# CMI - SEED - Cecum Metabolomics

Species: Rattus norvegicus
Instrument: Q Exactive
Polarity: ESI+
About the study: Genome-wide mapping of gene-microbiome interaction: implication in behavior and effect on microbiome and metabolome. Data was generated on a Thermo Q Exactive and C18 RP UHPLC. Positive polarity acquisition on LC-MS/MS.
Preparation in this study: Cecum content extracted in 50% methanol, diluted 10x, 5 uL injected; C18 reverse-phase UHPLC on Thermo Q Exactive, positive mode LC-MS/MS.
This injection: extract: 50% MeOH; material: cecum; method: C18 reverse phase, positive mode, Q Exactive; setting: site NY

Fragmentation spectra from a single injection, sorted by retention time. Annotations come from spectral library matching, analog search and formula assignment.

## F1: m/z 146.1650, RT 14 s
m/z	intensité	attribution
58.066	0.059	C3H8N+
72.081	1.000	C4H10N+ (*CCCCN)
73.084	0.024
75.092	0.072	C3H11N2+
84.081	0.108
87.044	0.023
112.112	0.253
129.138	0.134	C7H17N2+
130.086	0.025
146.165	0.102	precursor
ID: C7H19N3, seen as [M+H]+. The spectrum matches spermidine, NCCCCNCCCN (MSI level 2).

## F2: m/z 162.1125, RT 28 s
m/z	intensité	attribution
58.066	0.078	C3H8N+
60.081	0.233	C3H10N+
84.960	0.154
85.028	0.072	C4H5O2+
102.091	0.064	C5H12NO+
102.970	0.029
103.039	0.249	C4H7O3+
134.060	0.022
145.032	0.045
162.112	1.000	precursor
ID: Composition C7H16NO3+; not identified further. Confidence 1.00.

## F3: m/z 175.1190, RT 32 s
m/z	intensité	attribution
60.056	0.625
70.065	1.000	C4H8N+
72.081	0.095
112.076	0.086
116.071	0.482	C5H10NO2+
130.098	0.129	C5H12N3O+
151.938	0.124
156.103	0.289
158.093	0.118	C6H12N3O2+
175.120	0.445	precursor
ID: Level 3: C6H14N4O2 | [M+H]+ | Arginine or isomer | NC(=N)NCCCC(N)C(=O)O

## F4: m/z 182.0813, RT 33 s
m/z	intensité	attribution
91.054	0.058	C7H7+
95.888	0.032
113.964	0.045
119.049	0.240	C8H7O+
123.044	0.377	C7H7O2+
136.076	1.000	C8H10NO+
140.951	0.047
147.044	0.186	C9H7O2+
165.054	0.379	C9H9O3+
182.081	0.136	precursor
ID: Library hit: Tyrosine; C9H11NO3; [M+H]+; NC(Cc1ccc(O)cc1)C(=O)O. Belongs to Organic acids and derivatives > Carboxylic acids and derivatives.

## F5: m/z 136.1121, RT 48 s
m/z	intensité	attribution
90.948	0.016
91.054	0.149	C7H7+
94.944	0.022
119.049	0.069
121.088	0.041	C8H11N+•
136.112	1.000	precursor
ID: Composition C9H14N+; not identified further. Confidence 1.00.

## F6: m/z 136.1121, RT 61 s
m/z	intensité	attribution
75.904	0.018
91.054	0.157	C7H7+
119.049	0.029
121.089	0.093	C8H11N+•
136.112	1.000	precursor
ID: Composition C9H14N+; not identified further. Confidence 1.00.

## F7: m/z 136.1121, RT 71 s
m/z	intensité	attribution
53.977	0.013
72.979	0.017
90.948	0.019
91.054	0.099	C7H7+
119.049	0.032
121.088	0.065	C8H11N+•
136.112	1.000	precursor
ID: Composition C9H14N+; not identified further. Confidence 1.00.

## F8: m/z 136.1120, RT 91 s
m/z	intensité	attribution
88.913	0.014
91.054	0.086	C7H7+
96.877	0.014
119.049	0.022
121.088	0.084	C8H11N+•
136.112	1.000	precursor
ID: Composition C9H14N+; not identified further. Confidence 1.00.

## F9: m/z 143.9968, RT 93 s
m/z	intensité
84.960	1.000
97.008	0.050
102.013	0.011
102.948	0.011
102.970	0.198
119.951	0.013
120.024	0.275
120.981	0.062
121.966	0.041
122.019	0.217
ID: Unassigned.

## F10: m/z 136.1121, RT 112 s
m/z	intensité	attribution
54.997	0.014
61.067	0.017
91.054	0.059	C7H7+
117.960	0.019
121.089	0.021	C8H11N+•
136.112	1.000	precursor
ID: Composition C9H14N+; not identified further. Confidence 1.00.

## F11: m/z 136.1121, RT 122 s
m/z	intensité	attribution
70.942	0.021
91.054	0.157	C7H7+
94.943	0.017
117.959	0.015
119.049	0.034
121.089	0.090	C8H11N+•
136.112	1.000	precursor
ID: Composition C9H14N+; not identified further. Confidence 1.00.

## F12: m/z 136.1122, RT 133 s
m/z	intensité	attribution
76.933	0.018
91.054	0.160	C7H7+
119.049	0.088
121.089	0.076	C8H11N+•
136.112	1.000	precursor
ID: Composition C9H14N+; not identified further. Confidence 1.00.

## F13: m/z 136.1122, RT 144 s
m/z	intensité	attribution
85.877	0.014
91.054	0.247	C7H7+
119.049	0.125
119.922	0.013
121.089	0.060	C8H11N+•
136.112	1.000	precursor
ID: Composition C9H14N+; not identified further. Confidence 1.00.

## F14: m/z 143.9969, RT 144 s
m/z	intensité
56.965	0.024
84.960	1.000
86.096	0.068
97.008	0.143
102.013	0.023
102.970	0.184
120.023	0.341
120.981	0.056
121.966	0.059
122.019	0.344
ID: No confident match or formula.

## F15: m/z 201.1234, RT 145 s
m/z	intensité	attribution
60.045	0.059	C2H6NO+
72.081	1.000	C4H10N+
74.060	0.064	C3H8NO+
86.097	0.535	C5H12N+
87.055	0.084	C3H7N2O+
102.055	0.073	C4H8NO2+
128.107	0.221	C7H14NO+
156.101	0.065	C8H14NO2+
173.128	0.278	C8H17N2O2+
190.048	0.063
ID: Composition C9H17N2O3+; not identified further. Class: Carboxylic acids and derivatives. Confidence 1.00.
Structure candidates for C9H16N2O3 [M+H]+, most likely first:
- 3-[(1R)-1-hydroxyethyl]-6-propan-2-ylpiperazine-2,5-dione, CC(C)C1NC(=O)C(C(C)O)NC1=O: 0.18
- something else: 0.82

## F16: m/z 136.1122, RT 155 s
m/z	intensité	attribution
63.053	0.011
65.021	0.011
91.054	0.206	C7H7+
92.862	0.011
111.056	0.012
119.049	0.119
121.089	0.051	C8H11N+•
136.112	1.000	precursor
ID: Composition C9H14N+; not identified further. Confidence 1.00.

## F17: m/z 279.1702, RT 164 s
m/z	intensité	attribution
70.065	0.335	C4H8N+
84.081	0.041	C5H10N+
86.096	0.995	C5H12N+
101.096	0.043
120.081	1.000	C8H10N+
159.143	0.042
166.086	0.073	C9H12NO2+
254.848	0.048
ID: Level 3: C15H22N2O3 | [M+H]+ | H-Leu-Phe-OH or isomer | CC(C)CC(N)C(=O)NC(Cc1ccccc1)C(=O)O

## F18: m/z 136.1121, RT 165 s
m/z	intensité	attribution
67.054	0.013	C5H7+
79.055	0.016	C6H7+
81.070	0.012	C6H9+
91.054	0.222	C7H7+
93.070	0.040	C7H9+
107.049	0.011
107.085	0.010	C8H11+
119.049	0.103
121.088	0.065	C8H11N+•
136.112	1.000	precursor
ID: Composition C9H14N+; not identified further. Confidence 1.00.

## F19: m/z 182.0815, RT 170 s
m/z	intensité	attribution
91.054	0.077	C7H7+
116.972	0.061
119.049	0.251	C8H7O+
123.044	0.473	C7H7O2+
136.076	1.000	C8H10NO+
140.068	0.062
140.951	0.081
147.044	0.102	C9H7O2+
164.070	0.310
165.054	0.304	C9H9O3+
ID: Level 2: Tyrosine | C9H11NO3 | [M+H]+ | NC(Cc1ccc(O)cc1)C(=O)O. Class: Organic acids and derivatives > Carboxylic acids and derivatives.

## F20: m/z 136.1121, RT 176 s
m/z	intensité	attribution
70.959	0.012
91.054	0.185	C7H7+
107.050	0.015
119.049	0.094
121.089	0.041	C8H11N+•
136.112	1.000	precursor
ID: Composition C9H14N+; not identified further. Confidence 1.00.

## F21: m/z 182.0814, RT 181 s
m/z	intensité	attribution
56.965	0.068
116.972	0.107
118.967	0.069
119.049	0.213	C8H7O+
123.044	0.440	C7H7O2+
136.076	1.000	C8H10NO+
140.068	0.084
140.951	0.100
147.044	0.108	C9H7O2+
165.054	0.368	C9H9O3+
ID: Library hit: Tyrosine; C9H11NO3; [M+H]+; NC(Cc1ccc(O)cc1)C(=O)O.

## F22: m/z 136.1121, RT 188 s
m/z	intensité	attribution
53.945	0.009
77.875	0.010
91.054	0.212	C7H7+
93.069	0.013	C7H9+
108.081	0.013	C7H10N+
118.065	0.014
119.049	0.098
121.088	0.051	C8H11N+•
136.112	1.000	precursor
ID: Composition C9H14N+; not identified further. Confidence 1.00.

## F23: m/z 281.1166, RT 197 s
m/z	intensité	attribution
107.049	0.743	C7H7O+
133.065	0.200	C9H9O+
145.064	0.164	C10H9O+
161.060	0.206	C10H9O2+
187.075	0.374	C12H11O2+
231.083	0.024
239.108	0.052	C16H15O2+
263.107	0.249	C18H15O2+
281.117	1.000	precursor
ID: Composition C18H17O3+; not identified further. Confidence 1.00.

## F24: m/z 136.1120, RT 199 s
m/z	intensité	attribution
79.054	0.012	C6H7+
81.070	0.016	C6H9+
91.054	0.144	C7H7+
95.085	0.014	C7H11+
107.050	0.011
109.065	0.012
119.049	0.060
121.088	0.078	C8H11N+•
123.125	0.011
136.112	1.000	precursor
ID: Composition C9H14N+; not identified further. Confidence 1.00.

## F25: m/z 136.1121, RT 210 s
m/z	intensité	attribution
67.897	0.010
79.054	0.011	C6H7+
81.033	0.009
89.940	0.010
91.054	0.130	C7H7+
119.049	0.018
121.088	0.056	C8H11N+•
136.112	1.000	precursor
ID: Composition C9H14N+; not identified further. Confidence 1.00.

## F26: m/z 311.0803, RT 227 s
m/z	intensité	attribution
68.050	0.071
92.050	0.043
108.044	0.446	C6H6NO+
110.060	0.031
154.062	0.042
156.011	0.726	C6H6NO2S+
156.077	0.893	C6H10N3O2+
218.022	0.171	C6H8N3O4S+
245.104	0.213	C12H13N4O2+
311.080	1.000	precursor
ID: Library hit: Sulfadimethoxine; C12H14N4O4S; [M+H]+; COc1cc(NS(=O)(=O)c2ccc(N)cc2)nc(OC)n1. Alternative with the same formula: Sulfadoxine (COc1ncnc(NS(=O)(=O)c2ccc(N)cc2)c1OC). Compound class: Benzenoids / Benzene and substituted derivatives.

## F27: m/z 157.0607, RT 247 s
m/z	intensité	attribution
68.997	0.044	C3HO2+
69.034	0.127	C4H5O+
71.049	0.025
86.060	0.183	C4H8NO+
97.028	1.000	C5H5O2+
98.032	0.029
114.055	0.276	C5H8NO2+
129.066	0.207	C5H9N2O2+
132.065	0.060
157.061	0.841	precursor
ID: Composition C6H9N2O3+; not identified further. Class: Diazines. May be an in-source fragment. Confidence 1.00.

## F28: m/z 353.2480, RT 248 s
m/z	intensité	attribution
95.086	0.083	C7H11+
145.101	0.090	C11H13+
157.101	0.158	C12H13+
159.117	0.211	C12H15+
197.133	0.170	C15H17+
211.149	0.171	C16H19+
243.138	0.173	C16H19O2+
307.243	0.148
335.235	0.094
353.248	1.000	precursor
ID: Composition C24H33O2+; not identified further. Class: Steroids and steroid derivatives. Confidence 0.94.

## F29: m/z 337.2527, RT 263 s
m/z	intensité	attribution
67.974	0.061
81.070	0.070	C6H9+
93.070	0.085	C7H9+
94.092	0.052
99.895	0.056
100.929	0.056
209.132	0.306	C16H17+
319.241	0.320	C24H31+
337.251	1.000	precursor
ID: Tentative composition C24H33O+. Confidence 0.69.

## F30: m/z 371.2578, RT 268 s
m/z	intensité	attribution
81.070	0.070	C6H9+
95.086	0.085	C7H11+
138.143	0.060
145.101	0.095	C11H13+
157.101	0.118	C12H13+
159.117	0.116	C12H15+
197.133	0.062	C15H17+
335.237	0.103	C24H31O+
353.246	0.521	C24H33O2+
371.258	1.000	precursor
ID: Composition C24H35O3+; not identified further. Class: Steroids and steroid derivatives. Confidence 1.00.

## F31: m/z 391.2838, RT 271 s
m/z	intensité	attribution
95.085	0.200	C7H11+
107.085	0.146	C8H11+
119.086	0.149	C9H11+
135.116	0.197	C10H15+
147.117	0.187	C11H15+
159.117	0.366	C12H15+
161.132	0.178	C12H17+
337.253	0.312	C24H33O+
355.263	1.000	C24H35O2+
373.274	0.174	C24H37O3+
ID: Likely formula C24H38O4 ([M+H]+, ion C24H39O4+). Class: Steroids and steroid derivatives. Confidence 0.80.
Structure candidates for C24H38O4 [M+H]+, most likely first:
- CC(CCC(=O)O)C1CCC2C3CC(=O)C4CC(O)CCC4(C)C3CCC12C: 0.09
- 3beta,7beta-Dihydroxychol-5-en-24-oic Acid, CC(CCC(=O)O)C1CCC2C3C(O)C=C4CC(O)CCC4(C)C3CCC12C: 0.05
- something else: 0.86

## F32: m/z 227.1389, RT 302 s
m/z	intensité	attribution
69.034	0.027
86.060	0.043	C4H8NO+
91.054	0.700	C7H7+
92.058	0.042
97.028	0.174	C5H5O2+
114.055	0.128	C5H8NO2+
129.066	0.123	C5H9N2O2+
148.076	0.028
157.061	1.000	C6H9N2O3+
181.102	0.034
ID: Likely formula C11H18N2O3 ([M+H]+, ion C11H19N2O3+). Class: Azolidines. Confidence 0.97.
Structure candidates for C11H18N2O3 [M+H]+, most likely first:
- pentobarbital, CCCC(C)C1(CC)C(=O)NC(=O)NC1=O: 0.30
- 5-ethyl-5-pentan-3-yl-1,3-diazinane-2,4,6-trione, CCC(CC)C1(CC)C(=O)NC(=O)NC1=O: 0.07
- Amobarbital, CCC1(CCC(C)C)C(=O)N=C(O)NC1=O: 0.04
- 5-ethyl-5-(2-methylbutan-2-yl)-1,3-diazinane-2,4,6-trione, CCC(C)(C)C1(CC)C(=O)NC(=O)NC1=O: 0.03
- something else: 0.56

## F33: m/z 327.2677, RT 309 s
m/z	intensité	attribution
107.085	0.083	C8H11+
145.101	0.064	C11H13+
147.117	0.087	C11H15+
159.117	0.054	C12H15+
161.132	0.151	C12H17+
201.164	0.161	C15H21+
215.180	1.000	C16H23+
216.184	0.058
309.256	0.330
327.268	0.975	precursor
ID: Composition C23H35O+; not identified further. Confidence 0.98.
Structure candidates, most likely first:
- C=C1C=CCC23CCC4C(CCC5CC(O)CCC54C)C2CCC13 as [M+H]+: 0.17
- C#CC(C)C1CCC2C3CC=C4CC(O)CCC4(C)C3CCC12C as [M+H]+: 0.09
- CC1CC(O)CC2CCC3=C4CCC5CCCCC5C4=CCC3C12 as [M+H]+: 0.05
- C=C=CC(O)C1CCC2C3CCC4CC(O)CCC4(C)C3CCC12C as [M+H-H2O]+: 0.04
- something else: 0.65

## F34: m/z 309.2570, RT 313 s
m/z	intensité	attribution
81.070	0.050	C6H9+
93.070	0.037	C7H9+
95.085	0.053	C7H11+
105.070	0.035	C8H9+
107.086	0.039	C8H11+
145.101	0.192	C11H13+
161.133	0.138	C12H17+
180.152	0.042
199.148	0.081	C15H19+
309.257	1.000	precursor
ID: Tentative composition C23H33+. Confidence 0.82.

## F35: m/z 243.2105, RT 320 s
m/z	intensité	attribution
95.086	0.125	C7H11+
109.101	0.127	C8H13+
133.101	0.099	C10H13+
135.117	0.139	C10H15+
147.117	0.223	C11H15+
159.118	0.102	C12H15+
161.133	0.139	C12H17+
173.132	0.122	C13H17+
187.148	0.110	C14H19+
243.211	1.000	precursor
ID: Composition C18H27+; not identified further. Confidence 1.00.

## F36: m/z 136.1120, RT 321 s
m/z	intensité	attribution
67.054	0.035	C5H7+
79.054	0.030	C6H7+
81.070	0.037	C6H9+
91.054	0.017	C7H7+
93.070	0.067	C7H9+
95.086	0.015	C7H11+
107.085	0.047	C8H11+
111.968	0.010
121.088	0.048	C8H11N+•
136.112	1.000	precursor
ID: Composition C9H14N+; not identified further. Confidence 1.00.

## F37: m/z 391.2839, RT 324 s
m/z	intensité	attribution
93.070	0.095	C7H9+
145.101	0.440	C11H13+
147.117	0.108	C11H15+
149.133	0.205	C11H17+
199.148	0.185	C15H19+
309.256	1.000	C23H33+
337.253	0.217	C24H33O+
355.265	0.699	C24H35O2+
356.268	0.097
373.275	0.244	C24H37O3+
ID: [M+H]+ of C24H38O4. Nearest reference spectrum 12-Ketolithocholic acid, CC(CCC(=O)O)C1CCC2C3CCC4CC(O)CCC4(C)C3CC(=O)C12C; the fit is partial, so an isomer is as likely.

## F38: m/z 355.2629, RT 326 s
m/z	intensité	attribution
145.101	0.649	C11H13+
147.117	0.091	C11H15+
149.133	0.252	C11H17+
159.117	0.076	C12H15+
199.148	0.116	C15H19+
213.164	0.075	C16H21+
309.257	1.000	C23H33+
310.260	0.157
337.252	0.105	C24H33O+
355.263	0.754	precursor
ID: Composition C24H35O2+; not identified further. Class: Steroids and steroid derivatives. May be an in-source fragment. Confidence 1.00.
